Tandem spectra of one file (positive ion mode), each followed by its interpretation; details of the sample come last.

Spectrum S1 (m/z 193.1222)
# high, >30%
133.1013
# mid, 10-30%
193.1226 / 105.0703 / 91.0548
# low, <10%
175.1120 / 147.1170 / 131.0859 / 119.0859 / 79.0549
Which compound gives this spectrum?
Composition C12H17O2+; not identified further. Elutes at 588 s.
Assigned peaks: 193.1226 C12H17O2+ (precursor) | 175.1120 C12H15O+ loss of H2O | 147.1170 C11H15+ loss of CH2O2 | 133.1013 C10H13+ loss of C2H4O2 | 131.0859 C10H11+ loss of C2H6O2 | 105.0703 C8H9+ loss of C4H8O2 | 91.0548 C7H7+

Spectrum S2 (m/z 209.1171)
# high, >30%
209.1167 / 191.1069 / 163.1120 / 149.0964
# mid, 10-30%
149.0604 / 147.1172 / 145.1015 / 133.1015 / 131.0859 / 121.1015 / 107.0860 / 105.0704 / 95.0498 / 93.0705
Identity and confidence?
Composition C12H17O3+; not identified further. Elutes at 590 s.
Assigned peaks: 209.1167 C12H17O3+ (precursor) | 191.1069 C12H15O2+ loss of H2O | 163.1120 C11H15O+ loss of CH2O2 | 149.0964 C10H13O+ loss of C2H4O2 | 149.0604 C9H9O2+ loss of C3H8O | 147.1172 C11H15+ loss of CH2O3 | 145.1015 C11H13+ loss of CH2O2 + H2O | 133.1015 C10H13+ loss of C2H4O3 | 131.0859 C10H11+ loss of C2H6O3 | 121.1015 C9H13+ loss of C3H4O3 | 107.0860 C8H11+ | 105.0704 C8H9+ | 95.0498 C6H7O+ | 93.0705 C7H9+

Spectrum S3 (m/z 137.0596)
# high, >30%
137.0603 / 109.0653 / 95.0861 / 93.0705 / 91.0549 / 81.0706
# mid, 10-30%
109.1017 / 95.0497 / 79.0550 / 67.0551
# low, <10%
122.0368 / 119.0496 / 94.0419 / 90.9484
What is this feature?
Composition C8H9O2+; not identified further. May be an in-source fragment. Elutes at 591 s.
Assigned peaks: 137.0603 C8H9O2+ (precursor) | 119.0496 C8H7O+ loss of H2O | 109.0653 C7H9O+ loss of CO | 95.0497 C6H7O+ loss of C2H2O | 93.0705 C7H9+ loss of CO2 | 91.0549 C7H7+ loss of CH2O2 | 81.0706 C6H9+ loss of C2O2 | 79.0550 C6H7+ loss of C2H2O2 | 67.0551 C5H7+ loss of C3H2O2

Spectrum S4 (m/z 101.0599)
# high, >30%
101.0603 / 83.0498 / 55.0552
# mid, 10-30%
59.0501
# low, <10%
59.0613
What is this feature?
Composition C5H9O2+; not identified further. Class: Lactones. Elutes at 593 s.
Assigned peaks: 101.0603 C5H9O2+ (precursor) | 83.0498 C5H7O+ loss of H2O | 59.0501 C3H7O+ loss of C2H2O | 55.0552 C4H7+ loss of CH2O2

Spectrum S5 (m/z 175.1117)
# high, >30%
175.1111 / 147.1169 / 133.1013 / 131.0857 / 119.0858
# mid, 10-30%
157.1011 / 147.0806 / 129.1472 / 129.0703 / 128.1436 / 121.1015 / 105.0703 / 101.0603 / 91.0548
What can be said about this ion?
Composition C12H15O+; not identified further. May be an in-source fragment. Elutes at 596 s.
Assigned peaks: 175.1111 C12H15O+ (precursor) | 157.1011 C12H13+ loss of H2O | 147.1169 C11H15+ loss of CO | 147.0806 C10H11O+ loss of C2H4 | 133.1013 C10H13+ loss of C2H2O | 131.0857 C10H11+ loss of C2H4O | 129.0703 C10H9+ loss of C2H6O | 121.1015 C9H13+ loss of C3H2O | 119.0858 C9H11+ loss of C3H4O | 105.0703 C8H9+ loss of C4H6O | 91.0548 C7H7+ loss of C5H8O

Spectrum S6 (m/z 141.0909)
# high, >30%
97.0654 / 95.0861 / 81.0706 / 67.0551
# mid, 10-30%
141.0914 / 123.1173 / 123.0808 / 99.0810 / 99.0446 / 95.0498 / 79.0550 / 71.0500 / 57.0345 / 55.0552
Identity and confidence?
Likely formula C8H12O2 ([M+H]+, ion C8H13O2+). Elutes at 598 s.
Ranked candidates for C8H14O3 [M+H-H2O]+: 0.10 2-Oxooctanoic acid, CCCCCCC(=O)C(=O)O | 0.04 4-keto-n-caprylic acid, CCCCC(=O)CCC(=O)O | 0.86 not listed
Assigned peaks: 141.0914 C8H13O2+ (precursor) | 123.0808 C8H11O+ loss of H2O | 99.0810 C6H11O+ loss of C2H2O | 99.0446 C5H7O2+ loss of C3H6 | 97.0654 C6H9O+ loss of C2H4O | 95.0861 C7H11+ loss of CH2O2 | 95.0498 C6H7O+ loss of C2H6O | 81.0706 C6H9+ loss of C2H4O2 | 79.0550 C6H7+ loss of C2H6O2 | 71.0500 C4H7O+ loss of C4H6O | 67.0551 C5H7+ loss of C3H6O2 | 57.0345 C3H5O+ loss of C5H8O | 55.0552 C4H7+ loss of C4H6O2

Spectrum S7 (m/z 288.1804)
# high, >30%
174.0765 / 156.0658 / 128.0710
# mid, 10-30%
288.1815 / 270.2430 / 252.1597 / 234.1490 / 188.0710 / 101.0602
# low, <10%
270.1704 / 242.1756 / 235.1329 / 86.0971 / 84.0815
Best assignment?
Likely formula C14H25NO5 ([M+H]+, ion C14H26NO5+). Class: Carboxylic acids and derivatives. Elutes at 599 s.
Assigned peaks: 288.1815 C14H26NO5+ (precursor) | 270.1704 C14H24NO4+ loss of H2O | 252.1597 C14H22NO3+ loss of 2 H2O | 242.1756 C13H24NO3+ loss of CH2O2 | 235.1329 C14H19O3+ loss of 2 H2O + NH3 | 234.1490 C14H20NO2+ loss of 3 H2O | 174.0765 C7H12NO4+ | 156.0658 C7H10NO3+ | 128.0710 C6H10NO2+ | 101.0602 C5H9O2+ | 86.0971 C5H12N+ | 84.0815 C5H10N+

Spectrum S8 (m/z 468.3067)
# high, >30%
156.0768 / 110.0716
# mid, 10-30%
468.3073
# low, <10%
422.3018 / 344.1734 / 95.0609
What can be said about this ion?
Likely formula C24H41N3O6 ([M+H]+, ion C24H42N3O6+). Class: Carboxylic acids and derivatives. Elutes at 601 s.
Assigned peaks: 468.3073 C24H42N3O6+ (precursor) | 156.0768 C6H10N3O2+ | 110.0716 C5H8N3+

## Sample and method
Organism: Mus musculus
MS platform: Q-Exactive
Study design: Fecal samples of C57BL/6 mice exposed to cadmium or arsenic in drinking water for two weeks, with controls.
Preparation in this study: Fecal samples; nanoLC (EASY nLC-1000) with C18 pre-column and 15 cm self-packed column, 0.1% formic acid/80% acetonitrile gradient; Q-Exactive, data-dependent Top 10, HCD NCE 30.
Sample metadata: medium: drinking water; time: 2 weeks exposure; method: nanoLC Q-Exactive positive DDA; material: feces; strain: C57BL/6
Dataset: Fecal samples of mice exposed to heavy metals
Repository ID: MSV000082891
